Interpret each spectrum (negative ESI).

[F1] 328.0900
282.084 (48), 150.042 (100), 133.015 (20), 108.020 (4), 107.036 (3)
Composition C11H14N5O7-; not identified further. Class: Purine nucleosides. Confidence 1.00. It comes off at 4.0 min. Energy setting: 35.
Assigned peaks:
108.020 C4H2N3O-
150.042 C5H4N5O-
282.084 C10H12N5O5-

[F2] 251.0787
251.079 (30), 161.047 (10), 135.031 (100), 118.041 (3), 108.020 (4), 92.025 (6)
Level 2: Deoxyinosine | C10H12N4O4 | [M-H]- | O=c1[nH]cnc2c1ncn2C1CC(O)C(CO)O1 Stereochemistry is not determined. Compound class: Nucleosides, nucleotides, and analogues > Purine nucleosides. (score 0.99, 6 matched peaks). It comes off at 4.1 min. Energy setting: 35.
Assigned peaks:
92.025 C4H2N3-
108.020 C4H2N3O-
118.041 C6H4N3-
135.031 C5H3N4O- (*n1cnc2c(=O)[nH]cnc21)
161.047 C7H5N4O-
251.079 C10H11N4O4- (precursor)

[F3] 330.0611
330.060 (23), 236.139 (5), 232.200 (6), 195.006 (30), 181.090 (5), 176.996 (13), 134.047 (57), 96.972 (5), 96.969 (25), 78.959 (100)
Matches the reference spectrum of Deoxyadenosine monophosphate. Formula C10H14N5O6P, ion [M-H]-, structure Nc1ncnc2c1ncn2C1CC(O)C(COP(=O)(O)O)O1. Compound class: Nucleosides, nucleotides, and analogues / Purine nucleotides. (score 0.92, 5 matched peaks). It comes off at 2.0 min. Energy setting: 35.
Assigned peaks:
78.959 O3P- metaphosphate
96.969 H2O4P- dihydrogen phosphate
134.047 C5H4N5- deprotonated adenine
176.996 C5H6O5P-
195.006 C5H8O6P- (*C1CC(O)C(COP(=O)(O)O)O1)
330.060 C10H13N5O6P- (precursor)

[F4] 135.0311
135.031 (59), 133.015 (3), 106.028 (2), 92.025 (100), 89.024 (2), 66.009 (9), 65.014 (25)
Composition C5H3N4O-; not identified further. Class: Imidazopyrimidines. Confidence 1.00. It comes off at 1.7 min. Energy setting: 35.
Assigned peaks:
65.014 C3HN2-
92.025 C4H2N3-
135.031 C5H3N4O- (precursor)

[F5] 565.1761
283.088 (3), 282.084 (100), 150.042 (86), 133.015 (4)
Composition C20H25N10O10-; not identified further. Confidence 0.99. It comes off at 4.0 min. Energy setting: 35.
Assigned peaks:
150.042 C5H4N5O-
282.084 C10H12N5O5-

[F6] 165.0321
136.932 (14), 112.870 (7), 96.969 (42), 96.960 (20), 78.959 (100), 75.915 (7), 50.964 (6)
Likely formula C5H11O4P ([M-H]-, ion C5H10O4P-). Class: Organic phosphoric acids and derivatives. Confidence 0.98. It comes off at 4.5 min. Energy setting: 35.
Candidates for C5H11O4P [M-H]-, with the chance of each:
dimethylallyl phosphate, CC(C)=CCOP(=O)(O)O (0.13)
none of these (0.87)
Assigned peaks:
78.959 O3P-
96.969 H2O4P-

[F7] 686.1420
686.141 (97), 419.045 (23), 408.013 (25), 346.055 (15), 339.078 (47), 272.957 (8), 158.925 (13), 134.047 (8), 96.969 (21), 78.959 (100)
Formula C21H35N7O13P2S, ion [M-H]-. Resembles 3'-Dephosphocoenzyme A (CC(C)(COP(=O)(O)OP(=O)(O)OCC1OC(n2cnc3c(N)ncnc32)C(O)C1O)C(O)C(=O)NCCC(=O)NCCS) but not peak for peak; possibly an isomer. Class: Purine nucleotides. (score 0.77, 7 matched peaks). It comes off at 4.8 min. Energy setting: 35.
Assigned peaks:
78.959 O3P-
96.969 H2O4P-
686.141 C21H34N7O13P2S- (precursor)

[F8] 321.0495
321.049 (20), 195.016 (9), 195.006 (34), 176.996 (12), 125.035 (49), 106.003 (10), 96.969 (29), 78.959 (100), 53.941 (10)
Thymidine 5'-monophosphate, C10H15N2O8P, [M-H]-, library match (level 2). SMILES Cc1cn(C2CC(O)C(COP(=O)(O)O)O2)c(=O)nc1O Isomers are not excluded. Class: Nucleosides, nucleotides, and analogues > Pyrimidine nucleotides. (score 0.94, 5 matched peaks). It comes off at 2.9 min. Energy setting: 35.
Assigned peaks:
78.959 O3P- metaphosphate
96.969 H2O4P- dihydrogen phosphate
125.035 C5H5N2O2- (*n1cc(C)c(O)nc1=O)
176.996 C5H6O5P-
195.006 C5H8O6P- (*C1CC(O)C(COP(=O)(O)O)O1)
321.049 C10H14N2O8P- (precursor)

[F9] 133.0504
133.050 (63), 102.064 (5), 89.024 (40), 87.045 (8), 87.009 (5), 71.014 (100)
Composition C5H9O4-; not identified further. Confidence 0.96. It comes off at 3.0 min. Energy setting: 35.
Assigned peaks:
71.014 C3H3O2-
87.009 C3H3O3-
87.045 C4H7O2-
89.024 C3H5O3-
133.050 C5H9O4- (precursor)

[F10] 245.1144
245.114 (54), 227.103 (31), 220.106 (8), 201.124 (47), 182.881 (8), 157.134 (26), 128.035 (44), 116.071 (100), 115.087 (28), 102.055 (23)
[M-H]-, C10H18N2O5, CC(C)C(N)C(=O)NC(CCC(=O)O)C(=O)O, Val-Glu [level 2]. Compound class: Organic acids and derivatives > Carboxylic acids and derivatives. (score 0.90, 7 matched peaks). It comes off at 3.9 min. Energy setting: 35.
Assigned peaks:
102.055 C4H8NO2-
115.087 C5H11N2O- (*NC(=O)C(N)C(C)C)
116.071 C5H10NO2-
128.035 C5H6NO3-
157.134 C8H17N2O-
201.124 C9H17N2O3-
227.103 C10H15N2O4-
245.114 C10H17N2O5- (precursor)

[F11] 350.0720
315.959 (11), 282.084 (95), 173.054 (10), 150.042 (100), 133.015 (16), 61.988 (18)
Composition C11H13N5NaO7-; not identified further. This ion alone may not settle the call. Confidence 0.97. It comes off at 3.6 min. Energy setting: 35.
Assigned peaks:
150.042 C5H4N5O-
282.084 C10H12N5O5-

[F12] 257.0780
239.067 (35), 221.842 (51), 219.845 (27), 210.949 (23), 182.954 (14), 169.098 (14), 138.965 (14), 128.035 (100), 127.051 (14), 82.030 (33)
Composition C10H13N2O6-; not identified further. Class: Carboxylic acids and derivatives. Confidence 1.00. It comes off at 2.9 min. Energy setting: 35.
Assigned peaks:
82.030 C4H4NO-
127.051 C5H7N2O2-
128.035 C5H6NO3-
169.098 C8H13N2O2-
239.067 C10H11N2O5-

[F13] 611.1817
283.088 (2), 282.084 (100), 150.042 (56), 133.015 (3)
Composition C21H27N10O12-; not identified further. This ion alone may not settle the call. Confidence 0.96. It comes off at 4.0 min. Energy setting: 35.
Assigned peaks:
150.042 C5H4N5O-
282.084 C10H12N5O5-

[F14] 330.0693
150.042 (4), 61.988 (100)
Precursor ion composition C10H12N5O8-; no structure assigned. It comes off at 3.9 min. Energy setting: 35.
Assigned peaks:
150.042 C5H4N5O-

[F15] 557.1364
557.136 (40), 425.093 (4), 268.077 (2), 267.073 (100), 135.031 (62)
Composition C20H22N8NaO10-; not identified further. This ion alone may not settle the call. Confidence 0.97. It comes off at 3.9 min. Energy setting: 35.
Assigned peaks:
135.031 C5H3N4O-
267.073 C10H11N4O5-
557.136 C20H22N8NaO10- (precursor)

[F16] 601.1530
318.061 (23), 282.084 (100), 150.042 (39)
Composition C20H26ClN10O10-; not identified further. This ion alone may not settle the call. Confidence 0.97. It comes off at 4.0 min. Energy setting: 35.
Assigned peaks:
150.042 C5H4N5O-
282.084 C10H12N5O5-

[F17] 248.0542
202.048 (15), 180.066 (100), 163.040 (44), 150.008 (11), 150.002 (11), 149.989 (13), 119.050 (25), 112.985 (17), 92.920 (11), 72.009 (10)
Composition C10H11NNaO5-; not identified further. Class: Carboxylic acids and derivatives. This ion alone may not settle the call. Confidence 0.96. It comes off at 2.4 min. Energy setting: 35.
Assigned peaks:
72.009 C2H2NO2-
112.985 C2H2NaO4-
119.050 C8H7O-
163.040 C9H7O3-
180.066 C9H10NO3-
202.048 C9H9NNaO3-

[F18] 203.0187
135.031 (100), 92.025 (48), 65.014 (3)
Likely formula C5H4N4O ([M-H+HCOONa]-, ion C6H4N4NaO3-). Class: Imidazopyrimidines. This ion alone may not settle the call. Confidence 0.93. It comes off at 1.8 min. Energy setting: 35.
Assigned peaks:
92.025 C4H2N3-
135.031 C5H3N4O-

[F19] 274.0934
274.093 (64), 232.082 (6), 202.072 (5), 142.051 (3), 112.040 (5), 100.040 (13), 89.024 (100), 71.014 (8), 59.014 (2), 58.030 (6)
Composition C11H16NO7-; not identified further. Confidence 1.00. It comes off at 4.4 min. Energy setting: 35.
Assigned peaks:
58.030 C2H4NO-
71.014 C3H3O2-
89.024 C3H5O3-
100.040 C4H6NO2-
112.040 C5H6NO2-
202.072 C8H12NO5-
232.082 C9H14NO6-
274.093 C11H16NO7- (precursor)

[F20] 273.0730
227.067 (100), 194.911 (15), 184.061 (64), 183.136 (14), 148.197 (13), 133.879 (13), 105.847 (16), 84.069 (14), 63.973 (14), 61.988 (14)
Composition C10H13N2O7-; not identified further. Confidence 1.00. It comes off at 3.6 min. Energy setting: 35.
Assigned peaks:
184.061 C8H10NO4-
227.067 C9H11N2O5-

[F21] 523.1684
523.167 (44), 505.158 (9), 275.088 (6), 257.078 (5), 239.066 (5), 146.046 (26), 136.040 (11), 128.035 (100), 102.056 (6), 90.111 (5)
Likely formula C22H28N4O11 ([M-H]-, ion C22H27N4O11-). Confidence 0.91. It comes off at 4.7 min. Energy setting: 35.
Candidates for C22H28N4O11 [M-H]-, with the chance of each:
Nc1ccc(C(=O)NC(CCC(=O)NC(CCC(=O)NC(CCC(=O)O)C(=O)O)C(=O)O)C(=O)O)cc1 (0.49)
Nc1ccc(C(=O)NC(CCC(=O)O)C(=O)NC(CCC(=O)O)C(=O)NC(CCC(=O)O)C(=O)O)cc1 (0.03)
none of these (0.48)
Assigned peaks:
102.056 C4H8NO2-
128.035 C5H6NO3-
136.040 C7H6NO2-
146.046 C5H8NO4-
239.066 C10H11N2O5-
257.078 C10H13N2O6-
275.088 C10H15N2O7-
505.158 C22H25N4O10-
523.167 C22H27N4O11- (precursor)

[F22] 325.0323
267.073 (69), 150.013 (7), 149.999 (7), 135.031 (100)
Composition C10H11ClN4NaO5-; not identified further. This ion alone may not settle the call. Confidence 0.98. It comes off at 3.9 min. Energy setting: 35.
Assigned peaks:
135.031 C5H3N4O-
267.073 C10H11N4O5-

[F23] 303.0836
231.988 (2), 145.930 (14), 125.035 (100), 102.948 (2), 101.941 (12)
Composition C11H15N2O8-; not identified further. Confidence 1.00. It comes off at 4.5 min. Energy setting: 35.
Assigned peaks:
125.035 C5H5N2O2-

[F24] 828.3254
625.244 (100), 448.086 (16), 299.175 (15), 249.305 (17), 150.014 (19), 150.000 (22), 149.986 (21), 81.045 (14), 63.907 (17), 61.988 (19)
Composition C32H51N7NaO17-; not identified further. This ion alone may not settle the call. Confidence 0.93. It comes off at 4.6 min. Energy setting: 35.
Assigned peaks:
81.045 C4H5N2-
625.244 C24H38N6NaO12-

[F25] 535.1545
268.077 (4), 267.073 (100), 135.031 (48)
Composition C20H23N8O10-; not identified further. Class: Purine nucleosides. Confidence 0.99. It comes off at 3.9 min. Energy setting: 35.
Assigned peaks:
135.031 C5H3N4O-

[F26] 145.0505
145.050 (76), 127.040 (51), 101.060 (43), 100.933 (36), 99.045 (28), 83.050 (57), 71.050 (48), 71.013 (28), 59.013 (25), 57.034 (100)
Composition C6H9O4-; not identified further. Confidence 1.00. It comes off at 3.7 min. Energy setting: 35.
Assigned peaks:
57.034 C3H5O-
59.013 C2H3O2-
71.013 C3H3O2-
71.050 C4H7O-
83.050 C5H7O-
99.045 C5H7O2-
101.060 C5H9O2-
127.040 C6H7O3-
145.050 C6H9O4- (precursor)

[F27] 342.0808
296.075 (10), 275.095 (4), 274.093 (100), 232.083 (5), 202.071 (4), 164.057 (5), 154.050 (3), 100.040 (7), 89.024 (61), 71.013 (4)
Composition C12H17NNaO9-; not identified further. This ion alone may not settle the call. Confidence 0.98. It comes off at 4.4 min. Energy setting: 35.
Assigned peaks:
71.013 C3H3O2-
89.024 C3H5O3-
100.040 C4H6NO2-
164.057 C5H10NO5-
232.083 C9H14NO6-
274.093 C11H16NO7-
296.075 C11H15NNaO7-

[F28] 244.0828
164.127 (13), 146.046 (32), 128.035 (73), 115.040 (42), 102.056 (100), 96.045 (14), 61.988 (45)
Composition C10H14NO6-; not identified further. Class: Carboxylic acids and derivatives. Confidence 1.00. It comes off at 4.3 min. Energy setting: 35.
Assigned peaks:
96.045 C5H6NO-
102.056 C4H8NO2-
115.040 C5H7O3-
128.035 C5H6NO3-
146.046 C5H8NO4-

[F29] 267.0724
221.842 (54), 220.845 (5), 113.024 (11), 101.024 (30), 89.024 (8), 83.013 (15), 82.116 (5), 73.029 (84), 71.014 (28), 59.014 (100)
Composition C9H15O9-; not identified further. Confidence 1.00. It comes off at 1.6 min. Energy setting: 35.
Assigned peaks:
59.014 C2H3O2-
71.014 C3H3O2-
73.029 C3H5O2-
83.013 C4H3O2-
89.024 C3H5O3-
101.024 C4H5O3-
113.024 C5H5O3-

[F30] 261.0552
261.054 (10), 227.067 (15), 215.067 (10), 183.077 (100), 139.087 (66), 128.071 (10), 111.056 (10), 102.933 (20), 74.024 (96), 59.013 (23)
Likely formula C9H14N2O5S ([M-H]-, ion C9H13N2O5S-). Class: Carboxylic acids and derivatives. Confidence 0.99. It comes off at 4.3 min. Energy setting: 35.
Candidates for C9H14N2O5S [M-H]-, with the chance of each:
O=C(O)CNC(=O)C1CCSCC(C(=O)O)N1 (in silico) (0.14)
2-(1,3-thiazolidine-4-carbonylamino)pentanedioic acid, O=C(O)CCC(NC(=O)C1CSCN1)C(=O)O (0.03)
none of these (0.83)
Assigned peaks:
59.013 C2H3O2-
74.024 C2H4NO2-
111.056 C5H7N2O-
128.071 C6H10NO2-
139.087 C7H11N2O-
183.077 C8H11N2O3-
215.067 C8H11N2O5-
227.067 C9H11N2O5-
261.054 C9H13N2O5S- (precursor)

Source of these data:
Species: Vibrio cholerae
Acquired on: Thermo Fusion Orbitrap
Material: bacterial cells
Strain: N16961 background
Method: rp neg
Data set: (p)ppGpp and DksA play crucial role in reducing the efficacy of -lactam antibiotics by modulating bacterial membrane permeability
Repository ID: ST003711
